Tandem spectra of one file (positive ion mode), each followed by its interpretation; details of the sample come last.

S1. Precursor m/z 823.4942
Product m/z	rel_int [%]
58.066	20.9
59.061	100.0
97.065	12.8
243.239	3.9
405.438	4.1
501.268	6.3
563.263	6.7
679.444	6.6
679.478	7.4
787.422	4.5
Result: Composition C43H71N2O13+; not identified further. This ion alone may not settle the call. Confidence 0.93. RT 934 s.
Annotated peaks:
  m/z 58.066 C3H8N+
  m/z 59.061 C2H7N2+
  m/z 97.065 C6H9O+
  m/z 563.263 C28H39N2O10+
  m/z 679.444 C38H63O10+ (C5H8N2O3 lost)

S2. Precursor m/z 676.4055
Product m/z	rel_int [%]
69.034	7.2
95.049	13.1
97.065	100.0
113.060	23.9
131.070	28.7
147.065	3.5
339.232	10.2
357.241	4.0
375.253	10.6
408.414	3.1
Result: Composition C37H58NO10+; not identified further. This ion alone may not settle the call. Confidence 0.94. RT 936 s.
Annotated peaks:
  m/z 69.034 C4H5O+
  m/z 95.049 C6H7O+
  m/z 97.065 C6H9O+
  m/z 113.060 C6H9O2+
  m/z 131.070 C6H11O3+
  m/z 339.232 C23H31O2+
  m/z 357.241 C23H33O3+
  m/z 375.253 C23H35O4+

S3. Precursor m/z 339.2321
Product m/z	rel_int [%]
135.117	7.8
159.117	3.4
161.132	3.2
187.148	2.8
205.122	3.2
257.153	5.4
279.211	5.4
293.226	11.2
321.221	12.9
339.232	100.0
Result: Composition C23H31O2+; not identified further. Confidence 0.98. RT 939 s.
Annotated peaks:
  m/z 135.117 C10H15+
  m/z 159.117 C12H15+ (C11H16O2 lost)
  m/z 161.132 C12H17+ (C11H14O2 lost)
  m/z 187.148 C14H19+ (C9H12O2 lost)
  m/z 205.122 C13H17O2+ (C10H14 lost)
  m/z 257.153 C17H21O2+ (C6H10 lost)
  m/z 279.211 C21H27+ (C2H4O2 lost)
  m/z 293.226 C22H29+ (CH2O2 lost)
  m/z 321.221 C23H29O+ (H2O lost)
  m/z 339.232 precursor

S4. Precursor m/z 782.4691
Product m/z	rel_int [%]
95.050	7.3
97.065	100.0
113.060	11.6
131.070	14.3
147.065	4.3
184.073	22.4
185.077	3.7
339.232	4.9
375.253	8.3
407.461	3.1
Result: [M+NH4]+ of C41H64O13: digitoxin, CC1OC(OC2C(O)CC(OC3C(O)CC(OC4CCC5(C)C(CCC6C5CCC5(C)C(C7=CC(=O)OC7)CCC65O)C4)OC3C)OC2C)CC(O)C1O, or an isomer much like it. Confidence 0.97. RT 939 s.
Annotated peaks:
  m/z 95.050 C6H7O+
  m/z 97.065 C6H9O+
  m/z 113.060 C6H9O2+
  m/z 131.070 C6H11O3+
  m/z 147.065 C6H11O4+
  m/z 184.073 C9H12O4+•
  m/z 339.232 C23H31O2+
  m/z 375.253 C23H35O4+
Candidates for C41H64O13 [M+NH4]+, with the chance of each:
  digitoxin, CC1OC(OC2C(O)CC(OC3C(O)CC(OC4CCC5(C)C(CCC6C5CCC5(C)C(C7=CC(=O)OC7)CCC65O)C4)OC3C)OC2C)CC(O)C1O: 29%
  CC1CC(OC2C(O)CC(OC3CCC4(C)C(CCC5C4CCC4(C)C(C6=CC(=O)OC6)CCC54O)C3)OC2C)OC(O)C1OC1CC(O)C(O)C(C)O1: 8%
  CC1OC(OC2C(O)CC(OC3C(O)CC(OC4CCC5(C)C(CCC6C5CC(O)C5(C)C(C7=CC(=O)OC7)CCC65O)C4)OC3C)OC2C)CCC1O: 4%
  something else: 59%

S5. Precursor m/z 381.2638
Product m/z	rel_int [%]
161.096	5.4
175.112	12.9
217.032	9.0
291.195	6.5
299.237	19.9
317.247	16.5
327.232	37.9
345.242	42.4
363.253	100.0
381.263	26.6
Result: Composition C22H37O5+; not identified further. Confidence 0.99. RT 943 s.
Annotated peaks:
  m/z 161.096 C11H13O+
  m/z 175.112 C12H15O+
  m/z 291.195 C18H27O3+ (C4H10O2 lost)
  m/z 299.237 C21H31O+ (CH6O4 lost)
  m/z 317.247 C21H33O2+ (CH2O2 + H2O lost)
  m/z 327.232 C22H31O2+ (3 H2O lost)
  m/z 345.242 C22H33O3+ (2 H2O lost)
  m/z 363.253 C22H35O4+ (H2O lost)
  m/z 381.263 precursor

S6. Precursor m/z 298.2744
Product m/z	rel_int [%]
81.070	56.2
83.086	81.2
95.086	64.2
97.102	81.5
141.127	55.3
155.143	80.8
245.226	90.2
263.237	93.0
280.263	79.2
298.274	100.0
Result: Composition C18H36NO2+; not identified further. Confidence 1.00. RT 944 s.
Annotated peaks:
  m/z 81.070 C6H9+
  m/z 83.086 C6H11+
  m/z 95.086 C7H11+
  m/z 97.102 C7H13+
  m/z 141.127 C9H17O+ (C9H19NO lost)
  m/z 155.143 C10H19O+ (C8H17NO lost)
  m/z 245.226 C18H29+ (2 H2O + NH3 lost)
  m/z 263.237 C18H31O+ (H2O + NH3 lost)
  m/z 280.263 C18H34NO+ (H2O lost)
  m/z 298.274 precursor

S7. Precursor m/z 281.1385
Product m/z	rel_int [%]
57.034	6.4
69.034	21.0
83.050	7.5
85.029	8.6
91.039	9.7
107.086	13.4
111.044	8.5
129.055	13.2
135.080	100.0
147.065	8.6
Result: Composition C15H21O5+; not identified further. Confidence 1.00. RT 946 s.
Annotated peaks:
  m/z 57.034 C3H5O+
  m/z 69.034 C4H5O+
  m/z 83.050 C5H7O+ (C10H14O4 lost)
  m/z 85.029 C4H5O2+ (C11H16O3 lost)
  m/z 91.039 C3H7O3+ (C12H14O2 lost)
  m/z 107.086 C8H11+ (C7H10O5 lost)
  m/z 111.044 C6H7O2+ (C9H14O3 lost)
  m/z 129.055 C6H9O3+ (C9H12O2 lost)
  m/z 135.080 C9H11O+ (C6H10O4 lost)
  m/z 147.065 C6H11O4+ (C9H10O lost)
Candidates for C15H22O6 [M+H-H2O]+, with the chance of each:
  Cc1ccc(C2OC(CO)C(O)C(C(O)CO)O2)cc1C: 27%
  Cc1ccc(C2OCC(O)C(C(O)C(O)CO)O2)cc1C: 9%
  Cc1ccc(C2OCC(O)C(C(O)C(O)CO)O2)c(C)c1: 7%
  something else: 57%

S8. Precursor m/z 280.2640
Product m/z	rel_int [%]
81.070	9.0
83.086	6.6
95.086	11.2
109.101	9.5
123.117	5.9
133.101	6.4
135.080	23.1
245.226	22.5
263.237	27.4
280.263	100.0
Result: Composition C18H34NO+; not identified further. Confidence 1.00. RT 951 s.
Annotated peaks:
  m/z 81.070 C6H9+ (C12H25NO lost)
  m/z 83.086 C6H11+ (C12H23NO lost)
  m/z 95.086 C7H11+ (C11H23NO lost)
  m/z 109.101 C8H13+ (C10H21NO lost)
  m/z 123.117 C9H15+ (C9H19NO lost)
  m/z 133.101 C10H13+ (C8H21NO lost)
  m/z 135.080 C9H11O+ (C9H23N lost)
  m/z 245.226 C18H29+ (H2O + NH3 lost)
  m/z 263.237 C18H31O+ (NH3 lost)
  m/z 280.263 precursor

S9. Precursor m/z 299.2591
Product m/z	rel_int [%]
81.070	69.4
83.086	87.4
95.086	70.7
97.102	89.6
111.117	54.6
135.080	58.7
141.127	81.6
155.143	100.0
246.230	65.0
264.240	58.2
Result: Composition C18H35O3+; not identified further. Confidence 1.00. RT 952 s.
Annotated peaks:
  m/z 81.070 C6H9+
  m/z 83.086 C6H11+
  m/z 95.086 C7H11+
  m/z 97.102 C7H13+
  m/z 111.117 C8H15+ (C10H20O3 lost)
  m/z 135.080 C9H11O+ (C9H24O2 lost)
  m/z 141.127 C9H17O+ (C9H18O2 lost)
  m/z 155.143 C10H19O+ (C8H16O2 lost)

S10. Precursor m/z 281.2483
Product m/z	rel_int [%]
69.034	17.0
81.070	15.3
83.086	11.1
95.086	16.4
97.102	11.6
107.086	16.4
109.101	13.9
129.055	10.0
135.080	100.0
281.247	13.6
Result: Composition C18H33O2+; not identified further. Confidence 1.00. RT 952 s.
Annotated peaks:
  m/z 69.034 C4H5O+
  m/z 81.070 C6H9+
  m/z 83.086 C6H11+ (C12H22O2 lost)
  m/z 95.086 C7H11+ (C11H22O2 lost)
  m/z 97.102 C7H13+ (C11H20O2 lost)
  m/z 107.086 C8H11+ (C10H22O2 lost)
  m/z 109.101 C8H13+ (C10H20O2 lost)
  m/z 135.080 C9H11O+ (C9H22O lost)
  m/z 281.247 precursor

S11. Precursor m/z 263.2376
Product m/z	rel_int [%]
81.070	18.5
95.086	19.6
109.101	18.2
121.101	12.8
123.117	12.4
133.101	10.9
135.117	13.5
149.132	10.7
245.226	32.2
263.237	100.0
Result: Composition C18H31O+; not identified further. Class: Fatty Acyls. Confidence 1.00. Co-elutes with S8, which gives this ion as a fragment: possibly formed in the source. RT 953 s.
Annotated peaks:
  m/z 81.070 C6H9+ (C12H22O lost)
  m/z 95.086 C7H11+ (C11H20O lost)
  m/z 109.101 C8H13+ (C10H18O lost)
  m/z 121.101 C9H13+ (C9H18O lost)
  m/z 123.117 C9H15+ (C9H16O lost)
  m/z 133.101 C10H13+ (C8H18O lost)
  m/z 135.117 C10H15+ (C8H16O lost)
  m/z 149.132 C11H17+ (C7H14O lost)
  m/z 245.226 C18H29+ (H2O lost)
  m/z 263.237 precursor

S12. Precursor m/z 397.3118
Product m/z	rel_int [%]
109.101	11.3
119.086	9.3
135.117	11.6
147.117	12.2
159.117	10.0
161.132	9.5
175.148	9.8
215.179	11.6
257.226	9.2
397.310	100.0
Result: Composition C27H41O2+; not identified further. Confidence 1.00. RT 959 s.
Annotated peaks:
  m/z 109.101 C8H13+
  m/z 119.086 C9H11+
  m/z 135.117 C10H15+
  m/z 147.117 C11H15+
  m/z 159.117 C12H15+
  m/z 161.132 C12H17+
  m/z 175.148 C13H19+
  m/z 215.179 C16H23+ (C11H18O2 lost)
  m/z 257.226 C19H29+ (C8H12O2 lost)
  m/z 397.310 precursor

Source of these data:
Source: Euploea core
Acquired on: Q Exactive
Study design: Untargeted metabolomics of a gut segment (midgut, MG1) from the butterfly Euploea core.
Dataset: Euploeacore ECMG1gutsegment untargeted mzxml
Tags: euploea core
MassIVE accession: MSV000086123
